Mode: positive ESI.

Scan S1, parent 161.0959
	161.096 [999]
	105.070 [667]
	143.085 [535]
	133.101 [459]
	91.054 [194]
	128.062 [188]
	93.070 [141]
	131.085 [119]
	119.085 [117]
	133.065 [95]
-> Composition C11H13O+; not identified further. RT = 6.8 min.
Assigned peaks: 161.096 = precursor | 143.085 = C11H11+ loss of H2O | 133.065 = C9H9O+ loss of C2H4 | 131.085 = C10H11+ loss of CH2O | 128.062 = C10H8+• | 119.085 = C9H11+ loss of C2H2O | 105.070 = C8H9+ loss of C3H4O | 93.070 = C7H9+ loss of C4H4O | 91.054 = C7H7+ loss of C4H6O

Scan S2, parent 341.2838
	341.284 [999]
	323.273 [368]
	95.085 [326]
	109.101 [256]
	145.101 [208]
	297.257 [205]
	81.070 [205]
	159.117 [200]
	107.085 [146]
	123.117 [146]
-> Composition C24H37O+; not identified further. RT = 6.8 min.
Assigned peaks: 341.284 = precursor | 323.273 = C24H35+ loss of H2O | 297.257 = C22H33+ loss of C2H4O | 159.117 = C12H15+ | 145.101 = C11H13+ | 109.101 = C8H13+ | 107.085 = C8H11+ | 95.085 = C7H11+ | 81.070 = C6H9+

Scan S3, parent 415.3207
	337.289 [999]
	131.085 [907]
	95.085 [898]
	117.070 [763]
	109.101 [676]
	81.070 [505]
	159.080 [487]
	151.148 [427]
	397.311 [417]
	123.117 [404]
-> Composition C27H43O3+; not identified further. RT = 6.8 min.
Assigned peaks: 397.311 = C27H41O2+ loss of H2O | 337.289 = C25H37+ loss of C2H6O3 | 159.080 = C11H11O+ | 151.148 = C11H19+ | 131.085 = C10H11+ | 117.070 = C9H9+ | 109.101 = C8H13+ | 95.085 = C7H11+ | 81.070 = C6H9+

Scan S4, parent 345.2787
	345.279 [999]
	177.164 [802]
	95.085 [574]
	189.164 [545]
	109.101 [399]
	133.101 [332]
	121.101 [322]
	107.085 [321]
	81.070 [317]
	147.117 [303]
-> Composition C23H37O2+; not identified further. RT = 6.8 min.
Assigned peaks: 345.279 = precursor | 189.164 = C14H21+ | 177.164 = C13H21+ | 147.117 = C11H15+ | 109.101 = C8H13+ | 107.085 = C8H11+ | 95.085 = C7H11+ | 81.070 = C6H9+

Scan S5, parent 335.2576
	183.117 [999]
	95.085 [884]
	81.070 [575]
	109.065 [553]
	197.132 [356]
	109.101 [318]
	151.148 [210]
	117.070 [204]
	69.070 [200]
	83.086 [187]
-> Unassigned. RT = 6.9 min

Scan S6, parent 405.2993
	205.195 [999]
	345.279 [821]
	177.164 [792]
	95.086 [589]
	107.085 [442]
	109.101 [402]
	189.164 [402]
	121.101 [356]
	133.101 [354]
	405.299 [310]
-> Composition C25H41O4+; not identified further. RT = 6.9 min.
Assigned peaks: 405.299 = precursor | 345.279 = C23H37O2+ loss of C2H4O2 | 205.195 = C15H25+ | 189.164 = C14H21+ | 177.164 = C13H21+ | 109.101 = C8H13+ | 107.085 = C8H11+ | 95.086 = C7H11+

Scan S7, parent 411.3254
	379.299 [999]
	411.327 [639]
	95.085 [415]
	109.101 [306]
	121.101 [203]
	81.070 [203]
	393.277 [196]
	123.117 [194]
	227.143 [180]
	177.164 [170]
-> Composition C28H43O2+; not identified further. RT = 6.9 min.
Assigned peaks: 411.327 = precursor | 379.299 = C27H39O+ loss of CH4O | 227.143 = C16H19O+ | 177.164 = C13H21+ | 109.101 = C8H13+ | 95.085 = C7H11+ | 81.070 = C6H9+

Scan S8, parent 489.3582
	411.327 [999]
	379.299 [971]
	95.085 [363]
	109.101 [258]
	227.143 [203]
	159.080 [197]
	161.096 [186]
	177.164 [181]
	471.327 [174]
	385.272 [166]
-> Composition C30H49O5+; not identified further. RT = 6.9 min.
Assigned peaks: 411.327 = C28H43O2+ loss of C2H6O3 | 385.272 = C25H37O3+ | 379.299 = C27H39O+ | 227.143 = C16H19O+ | 177.164 = C13H21+ | 161.096 = C11H13O+ | 159.080 = C11H11O+ | 109.101 = C8H13+ | 95.085 = C7H11+

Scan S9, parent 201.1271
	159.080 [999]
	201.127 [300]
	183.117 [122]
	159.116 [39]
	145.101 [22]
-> Composition C14H17O+; not identified further. RT = 6.9 min.
Assigned peaks: 201.127 = precursor | 183.117 = C14H15+ loss of H2O | 159.080 = C11H11O+ loss of C3H6

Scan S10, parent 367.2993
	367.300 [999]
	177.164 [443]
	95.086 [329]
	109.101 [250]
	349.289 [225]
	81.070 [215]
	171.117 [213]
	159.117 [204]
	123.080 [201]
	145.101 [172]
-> Composition C26H39O+; not identified further. RT = 6.9 min.
Assigned peaks: 367.300 = precursor | 349.289 = C26H37+ loss of H2O | 177.164 = C13H21+ | 171.117 = C13H15+ | 159.117 = C12H15+ | 145.101 = C11H13+ | 123.080 = C8H11O+ | 109.101 = C8H13+ | 95.086 = C7H11+ | 81.070 = C6H9+

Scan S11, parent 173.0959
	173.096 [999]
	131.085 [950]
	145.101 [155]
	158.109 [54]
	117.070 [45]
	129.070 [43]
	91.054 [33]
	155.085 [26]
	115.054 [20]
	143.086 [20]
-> Composition C12H13O+; not identified further. RT = 6.9 min.
Assigned peaks: 173.096 = precursor | 145.101 = C11H13+ loss of CO | 131.085 = C10H11+ loss of C2H2O | 129.070 = C10H9+ loss of C2H4O | 117.070 = C9H9+ loss of C3H4O

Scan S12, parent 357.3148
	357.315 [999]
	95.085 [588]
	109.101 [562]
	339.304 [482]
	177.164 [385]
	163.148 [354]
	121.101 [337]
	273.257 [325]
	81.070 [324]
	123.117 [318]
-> Composition C25H41O+; not identified further. RT = 6.9 min.
Assigned peaks: 357.315 = precursor | 339.304 = C25H39+ loss of H2O | 273.257 = C20H33+ loss of C5H8O | 177.164 = C13H21+ | 163.148 = C12H19+ | 109.101 = C8H13+ | 95.085 = C7H11+ | 81.070 = C6H9+

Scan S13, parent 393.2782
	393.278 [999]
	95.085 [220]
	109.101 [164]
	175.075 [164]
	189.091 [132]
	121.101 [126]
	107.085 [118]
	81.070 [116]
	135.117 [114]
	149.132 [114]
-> Composition C27H37O2+; not identified further. RT = 6.9 min.
Assigned peaks: 393.278 = precursor | 189.091 = C12H13O2+ | 175.075 = C11H11O2+ | 149.132 = C11H17+ | 109.101 = C8H13+ | 107.085 = C8H11+ | 95.085 = C7H11+ | 81.070 = C6H9+

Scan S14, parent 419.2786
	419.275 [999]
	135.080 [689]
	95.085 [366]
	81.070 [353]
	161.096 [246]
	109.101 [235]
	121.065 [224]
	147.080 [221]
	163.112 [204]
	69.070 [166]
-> Unassigned. RT = 6.9 min

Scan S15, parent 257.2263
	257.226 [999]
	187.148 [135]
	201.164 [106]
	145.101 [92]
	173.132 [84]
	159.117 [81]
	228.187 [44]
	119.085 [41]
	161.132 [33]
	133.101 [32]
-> Composition C19H29+; not identified further. RT = 6.9 min.
Assigned peaks: 257.226 = precursor | 228.187 = C17H24+• | 201.164 = C15H21+ loss of C4H8 | 187.148 = C14H19+ loss of C5H10 | 173.132 = C13H17+ loss of C6H12 | 161.132 = C12H17+ loss of C7H12 | 159.117 = C12H15+ loss of C7H14 | 145.101 = C11H13+ | 119.085 = C9H11+

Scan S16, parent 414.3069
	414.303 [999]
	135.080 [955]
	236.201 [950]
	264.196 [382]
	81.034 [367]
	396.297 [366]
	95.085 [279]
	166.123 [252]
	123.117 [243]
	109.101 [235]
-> No annotation. RT = 6.9 min

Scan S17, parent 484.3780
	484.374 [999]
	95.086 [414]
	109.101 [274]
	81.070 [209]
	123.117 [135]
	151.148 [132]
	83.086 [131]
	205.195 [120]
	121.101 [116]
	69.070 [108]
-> Unknown. RT = 7.0 min

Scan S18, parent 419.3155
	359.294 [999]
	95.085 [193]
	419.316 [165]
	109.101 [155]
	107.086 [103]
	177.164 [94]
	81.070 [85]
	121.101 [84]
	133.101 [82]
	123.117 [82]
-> Composition C26H43O4+; not identified further. RT = 7.0 min.
Assigned peaks: 419.316 = precursor | 359.294 = C24H39O2+ loss of C2H4O2 | 177.164 = C13H21+ | 109.101 = C8H13+ | 107.086 = C8H11+ | 95.085 = C7H11+ | 81.070 = C6H9+

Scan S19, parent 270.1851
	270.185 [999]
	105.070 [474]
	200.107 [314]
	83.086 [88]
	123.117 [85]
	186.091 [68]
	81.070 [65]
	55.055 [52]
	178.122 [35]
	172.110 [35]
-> C18H24NO+; most likely C18H23NO as [M+H]+. No structure assigned. RT = 7.0 min.
Candidates for C18H23NO [M+H]+, with the chance of each: CC(NCCc1ccccc1)=C1C(=O)CC2C1C2(C)C, p=0.19 | other, p=0.81
Assigned peaks: 270.185 = precursor | 200.107 = C13H14NO+ loss of C5H10 | 186.091 = C12H12NO+ loss of C6H12 | 178.122 = C11H16NO+ loss of C7H8 | 105.070 = C8H9+ | 83.086 = C6H11+ | 81.070 = C6H9+ | 55.055 = C4H7+

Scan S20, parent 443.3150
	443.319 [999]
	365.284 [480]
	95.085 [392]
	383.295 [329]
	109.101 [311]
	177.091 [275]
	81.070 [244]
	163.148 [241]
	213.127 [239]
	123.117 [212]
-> No confident match or formula. RT = 7.0 min

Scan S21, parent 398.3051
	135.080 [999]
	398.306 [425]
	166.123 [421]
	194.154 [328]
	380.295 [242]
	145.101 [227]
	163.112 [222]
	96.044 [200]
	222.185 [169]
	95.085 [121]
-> Composition C26H40NO2+; not identified further. RT = 7.0 min.
Assigned peaks: 398.306 = precursor | 380.295 = C26H38NO+ loss of H2O | 222.185 = C14H24NO+ | 194.154 = C12H20NO+ | 166.123 = C10H16NO+ | 163.112 = C11H15O+ | 145.101 = C11H13+ | 135.080 = C9H11O+ | 96.044 = C5H6NO+ | 95.085 = C7H11+

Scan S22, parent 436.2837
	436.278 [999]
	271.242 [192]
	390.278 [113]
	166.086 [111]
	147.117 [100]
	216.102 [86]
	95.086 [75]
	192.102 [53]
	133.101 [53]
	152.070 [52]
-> Unknown. RT = 7.0 min

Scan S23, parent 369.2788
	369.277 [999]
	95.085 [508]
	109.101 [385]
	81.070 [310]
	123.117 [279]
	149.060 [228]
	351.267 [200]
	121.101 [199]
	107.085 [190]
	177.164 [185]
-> Composition C25H37O2+; not identified further. RT = 7.0 min.
Assigned peaks: 369.277 = precursor | 351.267 = C25H35O+ loss of H2O | 177.164 = C13H21+ | 149.060 = C9H9O2+ | 109.101 = C8H13+ | 107.085 = C8H11+ | 95.085 = C7H11+ | 81.070 = C6H9+

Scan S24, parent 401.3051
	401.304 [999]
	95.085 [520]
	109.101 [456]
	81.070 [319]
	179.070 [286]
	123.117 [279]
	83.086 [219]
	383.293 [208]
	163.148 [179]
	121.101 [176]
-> Composition C26H41O3+; not identified further. RT = 7.0 min.
Assigned peaks: 401.304 = precursor | 383.293 = C26H39O2+ loss of H2O | 179.070 = C10H11O3+ | 163.148 = C12H19+ | 109.101 = C8H13+ | 95.085 = C7H11+ | 83.086 = C6H11+ | 81.070 = C6H9+

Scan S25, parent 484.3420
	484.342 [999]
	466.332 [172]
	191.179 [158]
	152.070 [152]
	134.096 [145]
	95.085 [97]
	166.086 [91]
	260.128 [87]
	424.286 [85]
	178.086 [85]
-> Composition C30H46NO4+; not identified further. RT = 7.0 min.
Assigned peaks: 484.342 = precursor | 466.332 = C30H44NO3+ loss of H2O | 260.128 = C15H18NO3+ | 191.179 = C14H23+ | 178.086 = C10H12NO2+ | 166.086 = C9H12NO2+ | 152.070 = C8H10NO2+ | 134.096 = C9H12N+ | 95.085 = C7H11+

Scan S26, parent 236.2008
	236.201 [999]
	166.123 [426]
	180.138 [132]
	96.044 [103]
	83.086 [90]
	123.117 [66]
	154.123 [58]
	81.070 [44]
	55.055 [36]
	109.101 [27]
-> C15H26NO+; most likely C15H25NO as [M+H]+. No structure assigned. RT = 7.0 min.
Assigned peaks: 236.201 = precursor | 180.138 = C11H18NO+ loss of C4H8 | 166.123 = C10H16NO+ loss of C5H10 | 154.123 = C9H16NO+ loss of C6H10 | 109.101 = C8H13+ | 96.044 = C5H6NO+ | 83.086 = C6H11+ | 81.070 = C6H9+ | 55.055 = C4H7+

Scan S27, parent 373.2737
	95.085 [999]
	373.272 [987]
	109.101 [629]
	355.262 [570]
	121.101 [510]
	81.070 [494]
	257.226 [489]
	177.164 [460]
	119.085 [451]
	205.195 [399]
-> Composition C24H37O3+; not identified further. RT = 7.1 min.
Assigned peaks: 373.272 = precursor | 355.262 = C24H35O2+ loss of H2O | 257.226 = C19H29+ | 205.195 = C15H25+ | 177.164 = C13H21+ | 119.085 = C9H11+ | 109.101 = C8H13+ | 95.085 = C7H11+ | 81.070 = C6H9+

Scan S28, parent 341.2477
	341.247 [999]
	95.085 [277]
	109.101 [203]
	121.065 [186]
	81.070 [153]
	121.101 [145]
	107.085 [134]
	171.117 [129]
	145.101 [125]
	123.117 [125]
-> Composition C23H33O2+; not identified further. RT = 7.1 min.
Assigned peaks: 341.247 = precursor | 171.117 = C13H15+ | 145.101 = C11H13+ | 121.065 = C8H9O+ | 109.101 = C8H13+ | 107.085 = C8H11+ | 95.085 = C7H11+ | 81.070 = C6H9+

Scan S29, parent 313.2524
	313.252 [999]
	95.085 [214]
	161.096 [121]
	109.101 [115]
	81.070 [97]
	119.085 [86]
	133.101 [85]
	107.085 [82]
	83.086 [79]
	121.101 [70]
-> Composition C22H33O+; not identified further. RT = 7.1 min.
Assigned peaks: 313.252 = precursor | 161.096 = C11H13O+ | 119.085 = C9H11+ | 109.101 = C8H13+ | 107.085 = C8H11+ | 95.085 = C7H11+ | 83.086 = C6H11+ | 81.070 = C6H9+

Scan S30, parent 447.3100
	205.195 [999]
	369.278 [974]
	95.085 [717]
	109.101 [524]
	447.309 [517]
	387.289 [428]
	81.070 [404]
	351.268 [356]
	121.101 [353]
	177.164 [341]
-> Composition C27H43O5+; not identified further. RT = 7.1 min.
Assigned peaks: 447.309 = precursor | 387.289 = C25H39O3+ loss of C2H4O2 | 369.278 = C25H37O2+ loss of C2H6O3 | 351.268 = C25H35O+ loss of C2H8O4 | 205.195 = C15H25+ | 177.164 = C13H21+ | 109.101 = C8H13+ | 95.085 = C7H11+ | 81.070 = C6H9+

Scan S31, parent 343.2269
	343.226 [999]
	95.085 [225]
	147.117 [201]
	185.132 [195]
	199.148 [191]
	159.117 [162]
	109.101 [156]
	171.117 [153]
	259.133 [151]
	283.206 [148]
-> Composition C22H31O3+; not identified further. RT = 7.1 min.
Assigned peaks: 343.226 = precursor | 283.206 = C20H27O+ loss of C2H4O2 | 259.133 = C16H19O3+ loss of C6H12 | 199.148 = C15H19+ | 185.132 = C14H17+ | 171.117 = C13H15+ | 159.117 = C12H15+ | 147.117 = C11H15+ | 109.101 = C8H13+ | 95.085 = C7H11+

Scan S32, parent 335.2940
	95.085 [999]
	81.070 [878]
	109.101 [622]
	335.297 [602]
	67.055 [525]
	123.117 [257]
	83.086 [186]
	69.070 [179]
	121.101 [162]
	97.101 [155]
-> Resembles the [M+H-H2O]+ spectrum of FA 20:2;O (m/z 307.2632); the precursor differs by +C2H4. Ion formula C22H39O2+. Likely change: C2H4 more (chain two carbons longer, or two methyls). RT = 7.1 min.
Assigned peaks: 335.297 = precursor | 109.101 = C8H13+ | 97.101 = C7H13+ | 95.085 = C7H11+ | 83.086 = C6H11+ | 81.070 = C6H9+ | 69.070 = C5H9+ | 67.055 = C5H7+

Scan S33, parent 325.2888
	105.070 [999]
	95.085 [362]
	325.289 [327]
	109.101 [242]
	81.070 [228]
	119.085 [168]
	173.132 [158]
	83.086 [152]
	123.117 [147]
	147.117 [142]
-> Composition C24H37+; not identified further. RT = 7.1 min.
Assigned peaks: 325.289 = precursor | 173.132 = C13H17+ | 147.117 = C11H15+ | 119.085 = C9H11+ | 109.101 = C8H13+ | 105.070 = C8H9+ | 95.085 = C7H11+ | 83.086 = C6H11+ | 81.070 = C6H9+

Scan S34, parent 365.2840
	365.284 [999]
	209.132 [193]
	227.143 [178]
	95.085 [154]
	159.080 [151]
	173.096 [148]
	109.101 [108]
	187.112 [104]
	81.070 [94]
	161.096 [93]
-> Tentative composition C26H37O+. May be an in-source fragment. RT = 7.1 min.
Assigned peaks: 365.284 = precursor | 227.143 = C16H19O+ | 209.132 = C16H17+ | 187.112 = C13H15O+ | 173.096 = C12H13O+ | 161.096 = C11H13O+ | 159.080 = C11H11O+ | 109.101 = C8H13+ | 95.085 = C7H11+ | 81.070 = C6H9+

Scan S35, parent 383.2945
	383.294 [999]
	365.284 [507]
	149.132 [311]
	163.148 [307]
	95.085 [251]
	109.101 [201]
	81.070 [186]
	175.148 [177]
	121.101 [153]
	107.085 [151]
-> Composition C26H39O2+; not identified further. RT = 7.1 min.
Assigned peaks: 383.294 = precursor | 365.284 = C26H37O+ loss of H2O | 175.148 = C13H19+ | 163.148 = C12H19+ | 149.132 = C11H17+ | 109.101 = C8H13+ | 107.085 = C8H11+ | 95.085 = C7H11+ | 81.070 = C6H9+

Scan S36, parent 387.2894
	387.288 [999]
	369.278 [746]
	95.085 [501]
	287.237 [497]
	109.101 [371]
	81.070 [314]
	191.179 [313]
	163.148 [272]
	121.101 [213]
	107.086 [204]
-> Composition C25H39O3+; not identified further. Co-elutes with S30, which gives this ion as a fragment: possibly formed in the source. RT = 7.1 min.
Assigned peaks: 387.288 = precursor | 369.278 = C25H37O2+ loss of H2O | 287.237 = C20H31O+ | 191.179 = C14H23+ | 163.148 = C12H19+ | 109.101 = C8H13+ | 107.086 = C8H11+ | 95.085 = C7H11+ | 81.070 = C6H9+

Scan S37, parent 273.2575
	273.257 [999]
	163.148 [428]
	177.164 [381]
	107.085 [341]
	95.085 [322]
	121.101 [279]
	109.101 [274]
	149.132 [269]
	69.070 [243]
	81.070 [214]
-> Composition C20H33+; not identified further. RT = 7.1 min.
Assigned peaks: 273.257 = precursor | 177.164 = C13H21+ loss of C7H12 | 163.148 = C12H19+ | 149.132 = C11H17+ | 109.101 = C8H13+ | 107.085 = C8H11+ | 95.085 = C7H11+ | 81.070 = C6H9+ | 69.070 = C5H9+

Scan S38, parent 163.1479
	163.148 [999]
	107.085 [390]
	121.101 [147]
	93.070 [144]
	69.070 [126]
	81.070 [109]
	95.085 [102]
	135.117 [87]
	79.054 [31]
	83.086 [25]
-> Composition C12H19+; not identified further. RT = 7.2 min.
Assigned peaks: 163.148 = precursor | 107.085 = C8H11+ loss of C4H8 | 95.085 = C7H11+ loss of C5H8 | 93.070 = C7H9+ loss of C5H10 | 83.086 = C6H11+ loss of C6H8 | 81.070 = C6H9+ loss of C6H10 | 79.054 = C6H7+ loss of C6H12 | 69.070 = C5H9+ loss of C7H10

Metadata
Source given for the study: environmental samples
Acquired on: Q Exactive
Method: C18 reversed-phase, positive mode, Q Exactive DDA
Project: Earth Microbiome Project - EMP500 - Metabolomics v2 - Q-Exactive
